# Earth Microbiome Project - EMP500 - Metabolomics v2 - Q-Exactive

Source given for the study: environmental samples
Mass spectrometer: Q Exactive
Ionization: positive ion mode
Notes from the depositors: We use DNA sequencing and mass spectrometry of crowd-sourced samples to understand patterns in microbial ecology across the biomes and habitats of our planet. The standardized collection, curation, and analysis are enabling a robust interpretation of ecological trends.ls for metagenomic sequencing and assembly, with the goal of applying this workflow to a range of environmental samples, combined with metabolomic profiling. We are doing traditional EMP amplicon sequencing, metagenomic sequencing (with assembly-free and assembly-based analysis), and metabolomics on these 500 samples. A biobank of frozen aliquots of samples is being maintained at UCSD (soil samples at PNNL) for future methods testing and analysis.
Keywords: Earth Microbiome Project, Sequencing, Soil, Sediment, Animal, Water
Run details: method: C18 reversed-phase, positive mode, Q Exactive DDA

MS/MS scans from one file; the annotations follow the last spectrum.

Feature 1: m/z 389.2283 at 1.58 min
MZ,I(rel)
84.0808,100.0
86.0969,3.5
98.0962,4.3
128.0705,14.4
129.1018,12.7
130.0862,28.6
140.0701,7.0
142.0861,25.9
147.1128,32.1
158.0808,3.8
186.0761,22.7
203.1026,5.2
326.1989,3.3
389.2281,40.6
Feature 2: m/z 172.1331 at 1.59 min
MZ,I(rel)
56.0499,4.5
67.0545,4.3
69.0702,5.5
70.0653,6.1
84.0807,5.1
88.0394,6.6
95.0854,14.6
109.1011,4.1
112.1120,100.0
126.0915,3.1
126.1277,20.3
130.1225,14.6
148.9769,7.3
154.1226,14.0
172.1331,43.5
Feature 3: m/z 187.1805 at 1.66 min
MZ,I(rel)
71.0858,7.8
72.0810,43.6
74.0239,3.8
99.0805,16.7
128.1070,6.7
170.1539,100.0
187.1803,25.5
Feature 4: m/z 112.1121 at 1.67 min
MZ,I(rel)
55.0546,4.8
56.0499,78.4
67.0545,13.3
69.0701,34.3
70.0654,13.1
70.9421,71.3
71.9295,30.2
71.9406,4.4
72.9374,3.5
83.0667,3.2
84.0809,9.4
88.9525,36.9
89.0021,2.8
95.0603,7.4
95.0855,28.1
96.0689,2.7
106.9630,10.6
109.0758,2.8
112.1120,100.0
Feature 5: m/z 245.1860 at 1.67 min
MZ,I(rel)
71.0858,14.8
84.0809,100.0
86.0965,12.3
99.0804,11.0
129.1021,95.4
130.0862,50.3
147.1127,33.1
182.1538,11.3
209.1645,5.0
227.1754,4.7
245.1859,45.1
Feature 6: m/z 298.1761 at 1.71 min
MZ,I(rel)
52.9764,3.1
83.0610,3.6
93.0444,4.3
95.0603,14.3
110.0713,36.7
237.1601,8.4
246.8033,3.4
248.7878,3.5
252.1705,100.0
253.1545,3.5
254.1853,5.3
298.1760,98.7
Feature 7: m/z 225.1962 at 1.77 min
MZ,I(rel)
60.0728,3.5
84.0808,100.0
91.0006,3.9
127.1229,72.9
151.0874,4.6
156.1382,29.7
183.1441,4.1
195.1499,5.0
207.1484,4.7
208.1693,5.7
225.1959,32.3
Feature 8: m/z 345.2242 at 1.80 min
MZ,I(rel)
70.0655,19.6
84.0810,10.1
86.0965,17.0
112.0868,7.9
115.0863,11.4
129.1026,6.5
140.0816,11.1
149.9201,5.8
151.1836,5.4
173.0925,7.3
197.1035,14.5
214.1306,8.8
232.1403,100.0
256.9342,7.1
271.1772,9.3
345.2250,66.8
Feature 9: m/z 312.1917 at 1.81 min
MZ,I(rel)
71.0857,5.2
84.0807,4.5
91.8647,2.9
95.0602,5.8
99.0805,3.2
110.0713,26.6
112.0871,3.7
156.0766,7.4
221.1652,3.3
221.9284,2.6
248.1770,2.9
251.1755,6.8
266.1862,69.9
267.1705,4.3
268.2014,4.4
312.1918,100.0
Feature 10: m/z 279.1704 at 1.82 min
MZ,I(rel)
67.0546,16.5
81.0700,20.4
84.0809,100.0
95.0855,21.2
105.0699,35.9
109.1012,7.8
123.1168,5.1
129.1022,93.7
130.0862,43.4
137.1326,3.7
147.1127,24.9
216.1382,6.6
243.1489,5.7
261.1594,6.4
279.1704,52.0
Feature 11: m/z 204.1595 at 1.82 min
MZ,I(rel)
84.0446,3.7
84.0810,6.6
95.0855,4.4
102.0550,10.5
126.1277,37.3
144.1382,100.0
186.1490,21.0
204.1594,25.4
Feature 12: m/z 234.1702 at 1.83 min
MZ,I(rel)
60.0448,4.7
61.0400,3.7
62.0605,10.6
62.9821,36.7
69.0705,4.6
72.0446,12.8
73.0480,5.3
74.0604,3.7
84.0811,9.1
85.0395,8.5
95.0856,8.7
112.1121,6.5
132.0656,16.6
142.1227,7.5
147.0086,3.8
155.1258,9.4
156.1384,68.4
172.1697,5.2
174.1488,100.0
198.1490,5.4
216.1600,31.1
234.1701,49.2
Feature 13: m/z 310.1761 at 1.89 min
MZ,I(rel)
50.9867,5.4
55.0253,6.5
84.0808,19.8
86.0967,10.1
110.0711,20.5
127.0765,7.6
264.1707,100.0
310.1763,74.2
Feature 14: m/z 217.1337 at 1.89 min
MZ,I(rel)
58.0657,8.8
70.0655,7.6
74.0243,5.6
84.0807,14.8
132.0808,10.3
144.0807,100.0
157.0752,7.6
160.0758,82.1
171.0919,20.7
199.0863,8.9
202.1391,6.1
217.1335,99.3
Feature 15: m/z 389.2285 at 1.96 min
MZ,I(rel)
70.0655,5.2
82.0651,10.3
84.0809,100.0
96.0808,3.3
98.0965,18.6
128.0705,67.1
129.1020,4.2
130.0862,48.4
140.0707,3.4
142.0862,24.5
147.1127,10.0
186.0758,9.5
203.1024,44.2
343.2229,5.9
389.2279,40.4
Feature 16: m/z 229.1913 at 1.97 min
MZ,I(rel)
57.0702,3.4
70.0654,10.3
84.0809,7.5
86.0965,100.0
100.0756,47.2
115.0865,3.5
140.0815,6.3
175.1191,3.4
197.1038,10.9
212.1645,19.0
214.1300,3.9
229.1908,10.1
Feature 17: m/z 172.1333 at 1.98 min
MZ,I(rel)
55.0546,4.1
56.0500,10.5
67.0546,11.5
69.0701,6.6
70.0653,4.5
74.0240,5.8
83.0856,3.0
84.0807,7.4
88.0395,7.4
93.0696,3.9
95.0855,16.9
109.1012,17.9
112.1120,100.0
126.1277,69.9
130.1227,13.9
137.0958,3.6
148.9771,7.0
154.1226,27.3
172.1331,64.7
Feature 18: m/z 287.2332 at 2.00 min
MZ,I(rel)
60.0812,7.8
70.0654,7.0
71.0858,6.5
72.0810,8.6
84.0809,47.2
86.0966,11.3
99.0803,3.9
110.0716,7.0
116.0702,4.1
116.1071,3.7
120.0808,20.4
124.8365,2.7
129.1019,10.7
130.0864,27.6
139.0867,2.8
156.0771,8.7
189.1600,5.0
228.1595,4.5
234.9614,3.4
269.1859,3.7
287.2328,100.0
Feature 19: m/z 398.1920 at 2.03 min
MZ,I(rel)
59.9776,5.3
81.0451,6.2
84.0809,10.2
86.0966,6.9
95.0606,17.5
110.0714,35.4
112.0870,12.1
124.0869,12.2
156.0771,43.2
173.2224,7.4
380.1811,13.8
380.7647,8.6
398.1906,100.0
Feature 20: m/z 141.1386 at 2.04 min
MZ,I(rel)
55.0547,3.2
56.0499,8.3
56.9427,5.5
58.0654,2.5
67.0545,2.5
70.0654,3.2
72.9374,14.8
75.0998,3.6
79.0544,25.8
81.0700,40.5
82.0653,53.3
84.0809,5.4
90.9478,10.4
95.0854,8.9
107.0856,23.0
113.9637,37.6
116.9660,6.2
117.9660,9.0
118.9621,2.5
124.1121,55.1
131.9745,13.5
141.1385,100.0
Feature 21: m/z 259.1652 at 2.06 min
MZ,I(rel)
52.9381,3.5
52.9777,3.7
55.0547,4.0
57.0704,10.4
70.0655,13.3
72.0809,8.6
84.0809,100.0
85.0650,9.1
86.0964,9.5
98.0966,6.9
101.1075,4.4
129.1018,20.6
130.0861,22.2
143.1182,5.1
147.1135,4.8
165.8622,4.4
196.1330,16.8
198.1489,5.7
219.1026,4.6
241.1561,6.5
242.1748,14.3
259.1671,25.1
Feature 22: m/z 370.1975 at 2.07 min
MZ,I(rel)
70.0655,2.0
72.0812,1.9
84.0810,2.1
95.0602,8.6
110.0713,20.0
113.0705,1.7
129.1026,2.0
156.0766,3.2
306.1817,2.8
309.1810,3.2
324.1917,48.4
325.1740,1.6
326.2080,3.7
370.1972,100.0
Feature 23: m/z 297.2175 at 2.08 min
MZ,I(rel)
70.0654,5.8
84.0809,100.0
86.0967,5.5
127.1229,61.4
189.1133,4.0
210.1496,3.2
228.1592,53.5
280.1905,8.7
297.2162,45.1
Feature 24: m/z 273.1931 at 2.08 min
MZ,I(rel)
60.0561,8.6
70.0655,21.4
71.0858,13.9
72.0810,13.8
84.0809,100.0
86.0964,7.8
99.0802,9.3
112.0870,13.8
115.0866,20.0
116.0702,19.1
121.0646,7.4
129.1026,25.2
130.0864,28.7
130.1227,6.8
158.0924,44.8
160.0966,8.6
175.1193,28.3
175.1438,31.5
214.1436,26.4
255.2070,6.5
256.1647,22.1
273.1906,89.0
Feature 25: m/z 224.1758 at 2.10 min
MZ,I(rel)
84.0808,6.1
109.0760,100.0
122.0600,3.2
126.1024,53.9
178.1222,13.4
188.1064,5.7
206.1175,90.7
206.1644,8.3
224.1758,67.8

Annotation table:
1 (389.2283): Likely formula C18H32N2O7 ([M+H]+, ion C18H33N2O7+). Class: Carboxylic acids and derivatives.
Peak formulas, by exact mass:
- 84.0808 = C5H10N+
- 98.0962 = C6H12N+
- 128.0705 = C6H10NO2+
- 129.1018 = C6H13N2O+
- 130.0862 = C6H12NO2+
- 140.0701 = C7H10NO2+
- 142.0861 = C7H12NO2+
- 147.1128 = C6H15N2O2+
- 186.0761 = C8H12NO4+
- 203.1026 = C8H15N2O4+ loss of C10H18O3
- 389.2281 = C18H33N2O7+ (precursor)
2 (172.1331): Level 3: related to the [M+H]+ ion of 1-acetamido-4-methylcyclohexane-1-carboxylic acid, CC(=O)NC1(C(=O)O)CCC(C)CC1, with -CO (-27.9949 Da). Formula C9H17NO2, [M+H]+. Treat the relationship as a lead only.
Peak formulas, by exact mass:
- 56.0499 = C3H6N+ loss of C6H12O2
- 67.0545 = C5H7+ loss of C4H11NO2
- 69.0702 = C5H9+ loss of C4H9NO2
- 70.0653 = C4H8N+ loss of C5H10O2
- 95.0854 = C7H11+ loss of C2H7NO2
- 112.1120 = C7H14N+ loss of C2H4O2
- 126.1277 = C8H16N+ loss of CH2O2
- 130.1225 = C7H16NO+ loss of C2H2O
- 154.1226 = C9H16NO+ loss of H2O
- 172.1331 = C9H18NO2+ (precursor)
3 (187.1805): Putatively putrescine-C6:0 (C10H22N2O, [M+H]+): CCCCCC(=O)NCCCCN Regioisomers cannot be ruled out by MS2.
Peak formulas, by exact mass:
- 71.0858 = C5H11+ from *CCCCC
- 72.0810 = C4H10N+ from *CCCCN
- 99.0805 = C6H11O+ from *C(=O)CCCCC
- 128.1070 = C7H14NO+ from *CNC(=O)CCCCC
- 170.1539 = C10H20NO+ loss of NH3
- 187.1803 = C10H23N2O+ (precursor)
4 (112.1121): Composition C7H14N+; not identified further.
Peak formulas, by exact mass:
- 55.0546 = C4H7+ loss of C3H7N
- 56.0499 = C3H6N+ loss of C4H8
- 67.0545 = C5H7+ loss of C2H7N
- 69.0701 = C5H9+ loss of C2H5N
- 70.0654 = C4H8N+ loss of C3H6
- 84.0809 = C5H10N+ loss of C2H4
- 95.0855 = C7H11+ loss of NH3
- 112.1120 = C7H14N+ (precursor)
5 (245.1860): [M+H]+ of C12H24N2O3; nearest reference CCCCCC(=O)NC(CCCCN)C(=O)O, or a close isomer.
Peak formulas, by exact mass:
- 71.0858 = C5H11+ loss of C7H14N2O3
- 84.0809 = C5H10N+ loss of C7H15NO3
- 99.0804 = C6H11O+ loss of C6H14N2O2
- 129.1021 = C6H13N2O+ loss of C6H12O2
- 130.0862 = C6H12NO2+ loss of C6H13NO
- 147.1127 = C6H15N2O2+ loss of C6H10O
- 182.1538 = C11H20NO+ loss of CH5NO2
- 245.1859 = C12H25N2O3+ (precursor)
6 (298.1761): Tentative composition C14H24N3O4+.
Peak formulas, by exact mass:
- 93.0444 = C5H5N2+
- 95.0603 = C5H7N2+
- 110.0713 = C5H8N3+ loss of C9H16O4
- 237.1601 = C13H21N2O2+ loss of CH3NO2
- 252.1705 = C13H22N3O2+ loss of CH2O2
- 254.1853 = C13H24N3O2+ loss of CO2
- 298.1760 = C14H24N3O4+ (precursor)
Structure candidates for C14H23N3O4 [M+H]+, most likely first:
- 6% O=C(CCCCCCCO)NC(Cc1cnc[nH]1)C(=O)O (in silico)
- 5% CCCCCCC(O)C(=O)NC(Cc1cnc[nH]1)C(=O)O (in silico)
- 89% not listed
7 (225.1962): Likely formula C13H24N2O ([M+H]+, ion C13H25N2O+).
Peak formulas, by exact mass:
- 84.0808 = C5H10N+ loss of C8H15NO
- 127.1229 = C7H15N2+ loss of C6H10O
- 156.1382 = C9H18NO+ loss of C4H7N
- 195.1499 = C11H19N2O+ loss of C2H6
- 208.1693 = C13H22NO+ loss of NH3
- 225.1959 = C13H25N2O+ (precursor)
8 (345.2242): Likely formula C14H28N6O4 ([M+H]+, ion C14H29N6O4+).
Peak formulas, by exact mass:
- 70.0655 = C4H8N+
- 84.0810 = C5H10N+
- 86.0965 = C5H12N+
- 112.0868 = C5H10N3+
- 115.0863 = C5H11N2O+
- 129.1026 = C6H13N2O+
- 140.0816 = C6H10N3O+
- 173.0925 = C7H13N2O3+ loss of C7H16N4O
- 197.1035 = C8H13N4O2+ loss of C6H16N2O2
- 214.1306 = C8H16N5O2+ loss of C6H13NO2
- 232.1403 = C8H18N5O3+ loss of C6H11NO
- 271.1772 = C12H23N4O3+ loss of C2H6N2O
- 345.2250 = C14H29N6O4+ (precursor)
9 (312.1917): Likely formula C15H25N3O4 ([M+H]+, ion C15H26N3O4+).
Peak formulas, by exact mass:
- 71.0857 = C5H11+
- 84.0807 = C5H10N+
- 95.0602 = C5H7N2+
- 99.0805 = C6H11O+
- 110.0713 = C5H8N3+
- 112.0871 = C5H10N3+
- 156.0766 = C6H10N3O2+ loss of C9H16O2
- 221.1652 = C13H21N2O+ loss of C2H5NO3
- 251.1755 = C14H23N2O2+ loss of CH3NO2
- 266.1862 = C14H24N3O2+ loss of CH2O2
- 267.1705 = C14H23N2O3+ loss of CH3NO
- 268.2014 = C14H26N3O2+ loss of CO2
- 312.1918 = C15H26N3O4+ (precursor)
Structure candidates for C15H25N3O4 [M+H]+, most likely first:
- 9% O=C(CCCCCCCCO)NC(Cc1cnc[nH]1)C(=O)O (in silico)
- 9% CCCCCC1OC(O)CC1n1cnc(CC(N)C(=O)O)c1
- 3% CC(O)CCCCCCC(=O)NC(Cc1cnc[nH]1)C(=O)O (in silico)
- 79% not listed
10 (279.1704): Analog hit: a known compound | NCCCCC(NC(=O)Cc1ccccc1)C(=O)O | [M+H]+ | delta +14.0157 | +CH2. Ion C15H23N2O3+, neutral C15H22N2O3. Suggests one more CH2 (methylated form or homolog). The formula is firmer than the structure.
Peak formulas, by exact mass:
- 67.0546 = C5H7+
- 81.0700 = C6H9+ loss of C9H14N2O3
- 84.0809 = C5H10N+ loss of C10H13NO3
- 105.0699 = C8H9+ loss of C7H14N2O3
- 129.1022 = C6H13N2O+ loss of C9H10O2
- 130.0862 = C6H12NO2+ loss of C9H11NO
- 147.1127 = C6H15N2O2+ loss of C9H8O
- 216.1382 = C14H18NO+ loss of CH5NO2
- 243.1489 = C15H19N2O+ loss of 2 H2O
- 261.1594 = C15H21N2O2+ loss of H2O
- 279.1704 = C15H23N2O3+ (precursor)
11 (204.1595): Composition C10H22NO3+; not identified further.
Peak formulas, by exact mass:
- 84.0810 = C5H10N+ loss of C5H12O3
- 95.0855 = C7H11+ loss of C3H11NO3
- 102.0550 = C4H8NO2+ loss of C6H14O
- 126.1277 = C8H16N+ loss of C2H6O3
- 144.1382 = C8H18NO+ loss of C2H4O2
- 186.1490 = C10H20NO2+ loss of H2O
- 204.1594 = C10H22NO3+ (precursor)
12 (234.1702): Likely formula C11H23NO4 ([M+H]+, ion C11H24NO4+).
Peak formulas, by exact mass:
- 60.0448 = C2H6NO+ loss of C9H18O3
- 62.0605 = C2H8NO+ loss of C9H16O3
- 69.0705 = C5H9+ loss of C6H15NO4
- 72.0446 = C3H6NO+ loss of C8H18O3
- 84.0811 = C5H10N+ loss of C6H14O4
- 95.0856 = C7H11+ loss of C4H13NO4
- 112.1121 = C7H14N+ loss of C4H10O4
- 132.0656 = C5H10NO3+ loss of C6H14O
- 142.1227 = C8H16NO+ loss of C3H8O3
- 156.1384 = C9H18NO+ loss of C2H6O3
- 172.1697 = C10H22NO+ loss of CH2O3
- 174.1488 = C9H20NO2+ loss of C2H4O2
- 198.1490 = C11H20NO2+ loss of 2 H2O
- 216.1600 = C11H22NO3+ loss of H2O
- 234.1701 = C11H24NO4+ (precursor)
Structure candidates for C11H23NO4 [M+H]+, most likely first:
- 10% CCCCCC(O)C(CC(=O)O)NCCO (in silico)
- 90% not listed
13 (310.1761): Likely formula C15H23N3O4 ([M+H]+, ion C15H24N3O4+).
Peak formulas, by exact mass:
- 84.0808 = C5H10N+
- 86.0967 = C5H12N+
- 110.0711 = C5H8N3+
- 264.1707 = C14H22N3O2+ loss of CH2O2
- 310.1763 = C15H24N3O4+ (precursor)
Structure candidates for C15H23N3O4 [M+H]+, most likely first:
- 7% CC(=O)CCCCCCC(=O)NC(Cc1cnc[nH]1)C(=O)O (in silico)
- 5% CCCCCCCC(=O)C(=O)NC(Cc1cnc[nH]1)C(=O)O (in silico)
- 5% O=CCCCCCCCC(=O)NC(Cc1cnc[nH]1)C(=O)O (in silico)
- 83% not listed
14 (217.1337): Composition C13H17N2O+; not identified further.
Peak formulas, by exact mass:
- 58.0657 = C3H8N+ loss of C10H9NO
- 70.0655 = C4H8N+ loss of C9H9NO
- 84.0807 = C5H10N+ loss of C8H7NO
- 132.0808 = C9H10N+ loss of C4H7NO
- 144.0807 = C10H10N+ loss of C3H7NO
- 157.0752 = C10H9N2+ loss of C3H8O
- 160.0758 = C10H10NO+ loss of C3H7N
- 171.0919 = C11H11N2+ loss of C2H6O
- 217.1335 = C13H17N2O+ (precursor)
15 (389.2285): Likely formula C18H32N2O7 ([M+H]+, ion C18H33N2O7+). Class: Carboxylic acids and derivatives.
Peak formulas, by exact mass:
- 70.0655 = C4H8N+
- 82.0651 = C5H8N+
- 84.0809 = C5H10N+
- 98.0965 = C6H12N+
- 128.0705 = C6H10NO2+
- 129.1020 = C6H13N2O+
- 130.0862 = C6H12NO2+
- 142.0862 = C7H12NO2+
- 147.1127 = C6H15N2O2+
- 186.0758 = C8H12NO4+
- 203.1024 = C8H15N2O4+ loss of C10H18O3
- 343.2229 = C17H31N2O5+ loss of CH2O2
- 389.2279 = C18H33N2O7+ (precursor)
16 (229.1913): Composition C12H25N2O2+; not identified further.
Peak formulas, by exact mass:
- 70.0654 = C4H8N+ loss of C8H17NO2
- 84.0809 = C5H10N+ loss of C7H15NO2
- 86.0965 = C5H12N+ loss of C7H13NO2
- 100.0756 = C5H10NO+ loss of C7H15NO
- 212.1645 = C12H22NO2+ loss of NH3
- 229.1908 = C12H25N2O2+ (precursor)
17 (172.1333): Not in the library, but it fragments like 1-acetamido-4-methylcyclohexane-1-carboxylic acid (CC(=O)NC1(C(=O)O)CCC(C)CC1) offset by -27.9949 = -CO. So [M+H]+ of C9H17NO2. The link is tentative.
Peak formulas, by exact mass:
- 55.0546 = C4H7+ loss of C5H11NO2
- 56.0500 = C3H6N+ loss of C6H12O2
- 67.0546 = C5H7+ loss of C4H11NO2
- 69.0701 = C5H9+ loss of C4H9NO2
- 70.0653 = C4H8N+ loss of C5H10O2
- 93.0696 = C7H9+ loss of C2H9NO2
- 95.0855 = C7H11+ loss of C2H7NO2
- 112.1120 = C7H14N+ loss of C2H4O2
- 126.1277 = C8H16N+ loss of CH2O2
- 130.1227 = C7H16NO+ loss of C2H2O
- 154.1226 = C9H16NO+ loss of H2O
- 172.1331 = C9H18NO2+ (precursor)
18 (287.2332): Composition C15H31N2O3+; not identified further.
Peak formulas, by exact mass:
- 60.0812 = C3H10N+
- 70.0654 = C4H8N+
- 71.0858 = C5H11+
- 72.0810 = C4H10N+
- 84.0809 = C5H10N+
- 86.0966 = C5H12N+
- 99.0803 = C6H11O+ loss of C9H20N2O2
- 116.0702 = C5H10NO2+ loss of C10H21NO
- 116.1071 = C6H14NO+ loss of C9H17NO2
- 120.0808 = C8H10N+ loss of C7H21NO3
- 129.1019 = C6H13N2O+ loss of C9H18O2
- 130.0864 = C6H12NO2+ loss of C9H19NO
- 139.0867 = C7H11N2O+ loss of C8H20O2
- 189.1600 = C9H21N2O2+ loss of C6H10O
- 228.1595 = C12H22NO3+ loss of C3H9N
- 287.2328 = C15H31N2O3+ (precursor)
Structure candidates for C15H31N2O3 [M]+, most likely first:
- 12% CCCCCC(=O)NC(CCCC[N+](C)(C)C)C(=O)O (in silico)
- 88% not listed
19 (398.1920): Formula C18H27N3O7 ([M+H]+), rings plus double bonds: 7. No structure assigned.
Peak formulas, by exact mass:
- 81.0451 = C4H5N2+
- 84.0809 = C5H10N+
- 86.0966 = C5H12N+
- 95.0606 = C5H7N2+
- 110.0714 = C5H8N3+
- 112.0870 = C5H10N3+
- 124.0869 = C6H10N3+
- 156.0771 = C6H10N3O2+
- 380.1811 = C18H26N3O6+ loss of H2O
- 398.1906 = C18H28N3O7+ (precursor)
20 (141.1386): Composition C8H17N2+; not identified further.
Peak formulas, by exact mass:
- 55.0547 = C4H7+ loss of C4H10N2
- 56.0499 = C3H6N+ loss of C5H11N
- 58.0654 = C3H8N+ loss of C5H9N
- 67.0545 = C5H7+ loss of C3H10N2
- 70.0654 = C4H8N+ loss of C4H9N
- 81.0700 = C6H9+ loss of C2H8N2
- 82.0653 = C5H8N+ loss of C3H9N
- 84.0809 = C5H10N+ loss of C3H7N
- 95.0854 = C7H11+ loss of CH6N2
- 124.1121 = C8H14N+ loss of NH3
- 141.1385 = C8H17N2+ (precursor)
21 (259.1652): Likely formula C12H22N2O4 ([M+H]+, ion C12H23N2O4+).
Peak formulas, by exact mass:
- 57.0704 = C4H9+
- 70.0655 = C4H8N+ loss of C8H15NO4
- 72.0809 = C4H10N+ loss of C8H13NO4
- 84.0809 = C5H10N+ loss of C7H13NO4
- 85.0650 = C5H9O+ loss of C7H14N2O3
- 86.0964 = C5H12N+ loss of C7H11NO4
- 98.0966 = C6H12N+ loss of C6H11NO4
- 101.1075 = C5H13N2+ loss of C7H10O4
- 129.1018 = C6H13N2O+ loss of C6H10O3
- 130.0861 = C6H12NO2+ loss of C6H11NO2
- 143.1182 = C7H15N2O+ loss of C5H8O3
- 147.1135 = C6H15N2O2+ loss of C6H8O2
- 196.1330 = C11H18NO2+ loss of CH5NO2
- 198.1489 = C11H20NO2+ loss of CH3NO2
- 259.1671 = C12H23N2O4+ (precursor)
22 (370.1975): Likely formula C17H27N3O6 ([M+H]+, ion C17H28N3O6+).
Peak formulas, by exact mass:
- 70.0655 = C4H8N+
- 84.0810 = C5H10N+
- 95.0602 = C5H7N2+
- 110.0713 = C5H8N3+
- 129.1026 = C6H13N2O+
- 156.0766 = C6H10N3O2+
- 306.1817 = C16H24N3O3+ loss of CH2O2 + H2O
- 309.1810 = C16H25N2O4+ loss of CH3NO2
- 324.1917 = C16H26N3O4+ loss of CH2O2
- 326.2080 = C16H28N3O4+ loss of CO2
- 370.1972 = C17H28N3O6+ (precursor)
Structure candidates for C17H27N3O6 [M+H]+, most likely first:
- 9% O=C(O)CCCCCCCCC(O)C(=O)NC(Cc1cnc[nH]1)C(=O)O (in silico)
- 5% O=C(O)CCCCCCCC(O)CC(=O)NC(Cc1cnc[nH]1)C(=O)O (in silico)
- 86% not listed
23 (297.2175): Likely formula C16H28N2O3 ([M+H]+, ion C16H29N2O3+).
Peak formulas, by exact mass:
- 70.0654 = C4H8N+
- 84.0809 = C5H10N+
- 86.0967 = C5H12N+
- 127.1229 = C7H15N2+ loss of C9H14O3
- 228.1592 = C12H22NO3+ loss of C4H7N
- 280.1905 = C16H26NO3+ loss of NH3
- 297.2162 = C16H29N2O3+ (precursor)
24 (273.1931): Likely formula C12H24N4O3 ([M+H]+, ion C12H25N4O3+).
Peak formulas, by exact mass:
- 70.0655 = C4H8N+
- 71.0858 = C5H11+
- 72.0810 = C4H10N+
- 84.0809 = C5H10N+ loss of C7H15N3O3
- 86.0964 = C5H12N+ loss of C7H13N3O3
- 99.0802 = C6H11O+ loss of C6H14N4O2
- 112.0870 = C5H10N3+ loss of C7H15NO3
- 115.0866 = C5H11N2O+ loss of C7H14N2O2
- 116.0702 = C5H10NO2+ loss of C7H15N3O
- 121.0646 = C8H9O+ loss of C4H16N4O2
- 129.1026 = C6H13N2O+ loss of C6H12N2O2
- 130.0864 = C6H12NO2+ loss of C6H13N3O
- 130.1227 = C7H16NO+ loss of C5H9N3O2
- 158.0924 = C6H12N3O2+ loss of C6H13NO
- 175.1193 = C6H15N4O2+ loss of C6H10O
- 175.1438 = C8H19N2O2+ loss of C4H6N2O
- 214.1436 = C11H20NO3+ loss of CH5N3
- 256.1647 = C12H22N3O3+ loss of NH3
- 273.1906 = C12H25N4O3+ (precursor)
25 (224.1758): Likely formula C12H21N3O ([M+H]+, ion C12H22N3O+).
Peak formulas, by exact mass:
- 84.0808 = C5H10N+ loss of C7H12N2O
- 109.0760 = C6H9N2+ loss of C6H13NO
- 126.1024 = C6H12N3+ loss of C6H10O
- 178.1222 = C11H16NO+ loss of CH6N2
- 206.1644 = C12H20N3+ loss of H2O
- 224.1758 = C12H22N3O+ (precursor)
